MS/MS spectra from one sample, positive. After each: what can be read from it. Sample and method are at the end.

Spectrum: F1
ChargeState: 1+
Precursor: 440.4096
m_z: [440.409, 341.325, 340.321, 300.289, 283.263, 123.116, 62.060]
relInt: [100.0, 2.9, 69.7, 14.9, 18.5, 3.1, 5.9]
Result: Ion C27H54NO3+, likely [M+H]+ of C27H53NO3; structure open. Class: Fatty Acyls. Retention 427 s. Energy setting: 30.
Ranked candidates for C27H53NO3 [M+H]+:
CCCCCCCCCCCCCCCC(=O)OCCN1C(C)(C)CC(O)CC1(C)C (in silico) (0.20)
other (0.80)
Peaks:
62.060 C2H8NO+
123.116 C9H15+
283.263 C18H35O2+
300.289 C18H38NO2+
340.321 C21H42NO2+
440.409 C27H54NO3+ (precursor)

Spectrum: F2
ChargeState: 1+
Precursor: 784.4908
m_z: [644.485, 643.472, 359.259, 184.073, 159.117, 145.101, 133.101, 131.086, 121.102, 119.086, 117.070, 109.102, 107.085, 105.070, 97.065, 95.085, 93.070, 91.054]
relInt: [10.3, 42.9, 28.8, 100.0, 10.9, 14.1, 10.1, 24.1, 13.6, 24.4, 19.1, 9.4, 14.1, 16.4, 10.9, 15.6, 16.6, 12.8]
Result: Composition C45H71NO8P+; not identified further. Class: Glycerophospholipids. Retention 421 s. Energy setting: 30.
Peaks:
91.054 C7H7+
93.070 C7H9+
95.085 C7H11+
97.065 C6H9O+
105.070 C8H9+
107.085 C8H11+
109.102 C8H13+
117.070 C9H9+
119.086 C9H11+
121.102 C9H13+
131.086 C10H11+
133.101 C10H13+
145.101 C11H13+
159.117 C12H15+
184.073 C5H15NO4P+
643.472 C43H63O4+

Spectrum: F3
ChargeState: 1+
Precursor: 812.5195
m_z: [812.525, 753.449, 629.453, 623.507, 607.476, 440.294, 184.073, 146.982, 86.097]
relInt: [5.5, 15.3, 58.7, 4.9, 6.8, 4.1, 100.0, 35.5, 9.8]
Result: Composition C45H76NNaO8P+; not identified further. Class: Glycerophospholipids. Retention 434 s. Energy setting: 30.
Peaks:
86.097 C5H12N+
146.982 C2H5NaO4P+
440.294 C31H38NO+
812.525 C45H76NNaO8P+ (precursor)

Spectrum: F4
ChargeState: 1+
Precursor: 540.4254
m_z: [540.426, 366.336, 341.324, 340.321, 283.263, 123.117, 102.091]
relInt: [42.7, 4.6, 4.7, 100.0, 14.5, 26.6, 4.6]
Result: Composition C31H58NO6+; not identified further. Class: Fatty Acyls. Retention 402 s. Energy setting: 30.
Peaks:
102.091 C5H12NO+
123.117 C9H15+
283.263 C18H35O2+
340.321 C21H42NO2+
366.336 C23H44NO2+
540.426 C31H58NO6+ (precursor)

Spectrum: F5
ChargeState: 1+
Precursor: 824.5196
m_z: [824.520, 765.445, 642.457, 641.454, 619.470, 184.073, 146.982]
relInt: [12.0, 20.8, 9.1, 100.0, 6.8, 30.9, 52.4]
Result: Ion C46H76NNaO8P+, likely [M+Na]+ of C46H76NO8P; structure open. Class: Glycerophospholipids. Retention 422 s. Energy setting: 30.
Peaks:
146.982 C2H5NaO4P+
765.445 C43H67NaO8P+
824.520 C46H76NNaO8P+ (precursor)

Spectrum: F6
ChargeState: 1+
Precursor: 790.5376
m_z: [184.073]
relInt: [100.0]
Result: Ion formula probably C45H77NO8P+. Retention 433 s. Energy setting: 30.
Peaks:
184.073 C5H15NO4P+

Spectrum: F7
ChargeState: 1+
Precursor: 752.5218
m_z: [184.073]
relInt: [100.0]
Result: Lipid PC 34:5 (C42H74NO8P, [M+H]+); chains and positions are not fixed. Retention 413 s. Energy setting: 30.
Peaks:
184.073 C5H15NO4P+

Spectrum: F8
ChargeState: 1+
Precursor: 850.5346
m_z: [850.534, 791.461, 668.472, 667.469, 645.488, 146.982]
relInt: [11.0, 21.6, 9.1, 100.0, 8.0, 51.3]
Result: Ion C48H78NNaO8P+, likely [M+Na]+ of C48H78NO8P; structure open. Class: Glycerophospholipids. Retention 439 s. Energy setting: 30.
Peaks:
146.982 C2H5NaO4P+
645.488 C43H65O4+
791.461 C45H69NaO8P+
850.534 C48H78NNaO8P+ (precursor)

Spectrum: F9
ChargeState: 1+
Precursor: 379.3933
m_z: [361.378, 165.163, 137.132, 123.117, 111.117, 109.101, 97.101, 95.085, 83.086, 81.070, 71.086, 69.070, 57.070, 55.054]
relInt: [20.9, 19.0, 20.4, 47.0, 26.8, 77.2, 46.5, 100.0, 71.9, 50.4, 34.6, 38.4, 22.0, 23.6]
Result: Composition C26H51O+; not identified further. Retention 438 s. Energy setting: 30.
Peaks:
55.054 C4H7+
57.070 C4H9+
69.070 C5H9+
71.086 C5H11+
81.070 C6H9+
83.086 C6H11+
95.085 C7H11+
97.101 C7H13+
109.101 C8H13+
111.117 C8H15+
123.117 C9H15+
137.132 C10H17+
165.163 C12H21+

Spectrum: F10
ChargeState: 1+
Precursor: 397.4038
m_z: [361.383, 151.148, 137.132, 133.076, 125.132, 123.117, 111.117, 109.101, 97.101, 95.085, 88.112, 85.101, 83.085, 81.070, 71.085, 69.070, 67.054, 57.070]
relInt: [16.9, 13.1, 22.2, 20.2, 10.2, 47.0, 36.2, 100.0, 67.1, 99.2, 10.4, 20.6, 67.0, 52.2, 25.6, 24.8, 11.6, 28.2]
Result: Composition C26H53O2+; not identified further. Class: Fatty Acyls. Retention 444 s. Energy setting: 30.
Peaks:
57.070 C4H9+
67.054 C5H7+
69.070 C5H9+
71.085 C5H11+
81.070 C6H9+
83.085 C6H11+
85.101 C6H13+
95.085 C7H11+
97.101 C7H13+
109.101 C8H13+
111.117 C8H15+
123.117 C9H15+
125.132 C9H17+
137.132 C10H17+
151.148 C11H19+

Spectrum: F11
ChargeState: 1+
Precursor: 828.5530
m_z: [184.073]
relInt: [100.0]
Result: Ion C48H79NO8P+, likely [M+H]+ of C48H78NO8P; structure open. Class: Glycerophospholipids. Retention 441 s. Energy setting: 30.
Peaks:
184.073 C5H15NO4P+

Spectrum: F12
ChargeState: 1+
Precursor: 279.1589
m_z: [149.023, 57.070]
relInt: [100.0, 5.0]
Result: Composition C16H23O4+; not identified further. Class: Benzene and substituted derivatives. Retention 413 s. Energy setting: 30.
Ranked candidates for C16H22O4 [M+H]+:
Dibutyl phthalate, CCCCOC(=O)c1ccccc1C(=O)OCCCC (0.32)
Diisobutyl phthalate, CC(C)COC(=O)c1ccccc1C(=O)OCC(C)C (0.10)
Octyl hydrogen phthalate, CCCCCCCCOC(=O)c1ccccc1C(=O)O (0.07)
2-(2-methylheptoxycarbonyl)benzoic acid, CCCCCC(C)COC(=O)c1ccccc1C(=O)O (0.03)
other (0.48)
Peaks:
57.070 C4H9+
149.023 C8H5O3+

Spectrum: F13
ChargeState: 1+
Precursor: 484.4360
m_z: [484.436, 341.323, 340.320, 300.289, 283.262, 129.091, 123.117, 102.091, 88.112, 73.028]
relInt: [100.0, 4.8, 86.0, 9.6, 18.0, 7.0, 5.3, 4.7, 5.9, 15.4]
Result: Composition C29H58NO4+; not identified further. Class: Fatty Acyls. Retention 437 s. Energy setting: 30.
Peaks:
73.028 C3H5O2+
88.112 C5H14N+
102.091 C5H12NO+
123.117 C9H15+
129.091 C7H13O2+
283.262 C18H35O2+
300.289 C18H38NO2+
340.320 C21H42NO2+
484.436 C29H58NO4+ (precursor)

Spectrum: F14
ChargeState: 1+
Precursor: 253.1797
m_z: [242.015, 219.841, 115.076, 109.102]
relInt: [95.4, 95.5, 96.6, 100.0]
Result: Composition C15H25O3+; not identified further. Retention 410 s. Energy setting: 30.
Peaks:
109.102 C8H13+
115.076 C6H11O2+

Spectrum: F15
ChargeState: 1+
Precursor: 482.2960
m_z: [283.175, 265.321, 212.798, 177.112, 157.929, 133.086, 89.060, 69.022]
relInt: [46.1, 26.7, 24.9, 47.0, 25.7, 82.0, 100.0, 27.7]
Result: Composition C22H44NO10+; not identified further. Retention 422 s. Energy setting: 30.
Peaks:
89.060 C4H9O2+
133.086 C6H13O3+
177.112 C8H17O4+
283.175 C12H27O7+

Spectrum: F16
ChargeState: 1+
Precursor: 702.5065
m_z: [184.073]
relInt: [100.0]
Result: Level 3: PC 30:2 | C38H72NO8P | [M+H]+. Only the total of carbons and double bonds is known. Retention 422 s. Energy setting: 30.
Peaks:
184.073 C5H15NO4P+

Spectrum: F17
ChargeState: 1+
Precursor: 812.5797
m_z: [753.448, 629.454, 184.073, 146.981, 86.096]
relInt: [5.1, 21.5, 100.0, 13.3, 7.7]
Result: Ion formula probably C45H83NO9P+. Retention 430 s. Energy setting: 30.
Peaks:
86.096 C5H12N+
184.073 C5H15NO4P+
629.454 C35H66O7P+

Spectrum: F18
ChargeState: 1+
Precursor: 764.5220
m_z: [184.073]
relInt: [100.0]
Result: Ion formula probably C43H75NO8P+. Retention 422 s. Energy setting: 30.
Peaks:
184.073 C5H15NO4P+

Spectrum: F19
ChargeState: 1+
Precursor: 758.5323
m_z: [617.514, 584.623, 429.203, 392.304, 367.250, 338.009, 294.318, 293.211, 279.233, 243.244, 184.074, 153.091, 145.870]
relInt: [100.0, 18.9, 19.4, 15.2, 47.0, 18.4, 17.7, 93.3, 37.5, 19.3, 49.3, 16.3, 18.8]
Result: Composition C41H77NO9P+; not identified further. Class: Glycerophospholipids. Retention 429 s. Energy setting: 30.
Peaks:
153.091 C9H13O2+
184.074 C5H15NO4P+
293.211 C18H29O3+
367.250 C24H33NO2+•
429.203 C21H34O7P+
617.514 C39H69O5+

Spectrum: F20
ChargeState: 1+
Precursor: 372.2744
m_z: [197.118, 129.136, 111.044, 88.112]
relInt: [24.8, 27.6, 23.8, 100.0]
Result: Composition C20H38NO5+; not identified further. Retention 434 s. Energy setting: 30.
Peaks:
88.112 C5H14N+
111.044 C6H7O2+

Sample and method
Organism or sample type: Caenorhabditis elegans
Instrument: Thermo Orbitrap ID-X Tribrid
Time: day 1 adult
Medium: NGM plates with OP50, 51 mM NaCl
Genotype: osm-8(dr170) mutant
Method: positive mode lipidomics, C18
Material: whole worms (day 1 adults)
This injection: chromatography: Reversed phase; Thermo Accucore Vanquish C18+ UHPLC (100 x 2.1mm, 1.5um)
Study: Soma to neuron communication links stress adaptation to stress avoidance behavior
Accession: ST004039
